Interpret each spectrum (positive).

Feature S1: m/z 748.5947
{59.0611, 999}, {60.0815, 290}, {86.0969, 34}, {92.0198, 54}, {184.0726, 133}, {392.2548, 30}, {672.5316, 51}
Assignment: No confident match or formula. It comes off at 16.4 min.

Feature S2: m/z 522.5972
{57.0707, 112} "C4H9+", {58.0669, 45}, {69.0706, 8} "C5H9+", {71.0862, 111} "C5H11+", {85.1016, 64} "C6H13+", {92.0196, 17}, {92.0247, 9}, {138.1454, 7}, {184.0729, 9}, {522.5973, 999} "precursor"
Assignment: Ion formula C36H76N+; adduct and structure open. Class: Organonitrogen compounds. It comes off at 16.5 min.

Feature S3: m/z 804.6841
{60.0815, 34}, {86.0969, 154} "C5H12N+", {124.9997, 100} "C2H6O4P+", {184.0730, 999} "C5H15NO4P+", {185.0763, 33}, {804.6832, 101} "precursor"
Assignment: Level 3: PC O-38:0 | C46H94NO7P | [M+H]+. It comes off at 16.7 min.

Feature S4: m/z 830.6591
{86.0969, 87} "C5H12N+", {116.9681, 694}, {124.9998, 56} "C2H6O4P+", {184.0731, 585} "C5H15NO4P+", {195.0358, 999}, {196.0393, 37}, {237.0825, 79}, {592.6745, 98}, {593.6780, 478}, {594.6810, 146}
Assignment: PC 39:1, C47H92NO8P, [M+H]+; phosphatidylcholine by its class-specific fragments. Only the total of carbons and double bonds is known. It comes off at 16.9 min.

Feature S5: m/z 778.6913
{67.0550, 530} "C5H7+", {69.0706, 699} "C5H9+", {81.0705, 787} "C6H9+", {83.0861, 620} "C6H11+", {95.0860, 783} "C7H11+", {109.1016, 492} "C8H13+", {121.1011, 573} "C9H13+", {507.4407, 999} "C32H59O4+", {521.4562, 568} "C33H61O4+", {535.4707, 595}
Assignment: Ion formula C48H92NO6+; adduct and structure open. Class: Glycerolipids. It comes off at 17.9 min.

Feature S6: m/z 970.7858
{79.0548, 684} "C6H7+", {81.0705, 855} "C6H9+", {91.0547, 999} "C7H7+", {93.0703, 696} "C7H9+", {95.0859, 799} "C7H11+", {105.0702, 622} "C8H9+", {116.9681, 821}, {195.0359, 997}, {625.5192, 993} "C41H69O4+", {649.5179, 602}
Assignment: Tentative composition C63H104NO6+. It comes off at 17.9 min.

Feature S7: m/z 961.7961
{67.0550, 60} "C5H7+", {69.0704, 81} "C5H9+", {83.0859, 253} "C6H11+", {87.0811, 61} "C5H11O+", {95.0861, 73} "C7H11+", {97.0761, 56} "C5H9N2+", {100.1124, 999} "C6H14N+", {116.1075, 40}, {257.2260, 55}, {662.4916, 161} "C43H66O5+•"
Assignment: Ion formula C61H105N2O6+; adduct and structure open. This ion alone may not settle the call. It comes off at 17.9 min.

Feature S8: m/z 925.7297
{67.0549, 289} "C5H7+", {69.0706, 119} "C5H9+", {79.0548, 123} "C6H7+", {81.0704, 353} "C6H9+", {91.0547, 103} "C7H7+", {93.0703, 147} "C7H9+", {95.0859, 313} "C7H11+", {109.1014, 135} "C8H13+", {627.5257, 127}, {925.7226, 999} "precursor"
Assignment: Tentative composition C59H98NaO6+. It comes off at 18.0 min.

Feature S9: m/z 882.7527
{67.0549, 702} "C5H7+", {69.0704, 372} "C5H9+", {79.0548, 328} "C6H7+", {81.0704, 999} "C6H9+", {83.0861, 372} "C6H11+", {93.0704, 398} "C7H9+", {95.0860, 849} "C7H11+", {109.1013, 362} "C8H13+", {121.1011, 333} "C9H13+", {561.4872, 822} "C36H65O4+"
Assignment: C56H100NO6+; most likely C56H96O6 as [M+NH4]+. No structure assigned. Class: Glycerolipids. It comes off at 18.0 min.

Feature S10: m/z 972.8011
{79.0548, 657} "C6H7+", {81.0704, 999} "C6H9+", {91.0545, 887} "C7H7+", {93.0702, 829} "C7H9+", {95.0859, 783} "C7H11+", {105.0701, 438} "C8H9+", {119.0854, 502} "C9H11+", {131.0854, 480} "C10H11+", {627.5347, 453} "C41H71O4+", {651.5336, 555}
Assignment: Ion formula C63H106NO6+; adduct and structure open. Class: Glycerolipids. It comes off at 18.1 min.

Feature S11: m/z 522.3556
{60.0816, 28}, {86.0969, 142} "C5H12N+", {124.9997, 87} "C2H6O4P+", {184.0732, 999} "C5H15NO4P+", {185.0769, 41}, {522.3539, 106} "precursor"
Assignment: Ion formula C26H53NO7P+; adduct and structure open. Class: Glycerophospholipids. It comes off at 19.0 min.

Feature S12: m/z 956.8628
{67.0549, 712} "C5H7+", {69.0705, 525} "C5H9+", {81.0704, 881} "C6H9+", {83.0859, 490} "C6H11+", {95.0858, 999} "C7H11+", {97.1015, 367} "C7H13+", {109.1012, 519} "C8H13+", {601.5179, 592}, {657.5805, 941}, {659.5953, 721}
Assignment: Ion formula C61H114NO6+; adduct and structure open. Class: Glycerolipids. It comes off at 19.2 min.

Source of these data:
Organism or sample type: Homo sapiens
Acquired on: Q-Exactive MS
Study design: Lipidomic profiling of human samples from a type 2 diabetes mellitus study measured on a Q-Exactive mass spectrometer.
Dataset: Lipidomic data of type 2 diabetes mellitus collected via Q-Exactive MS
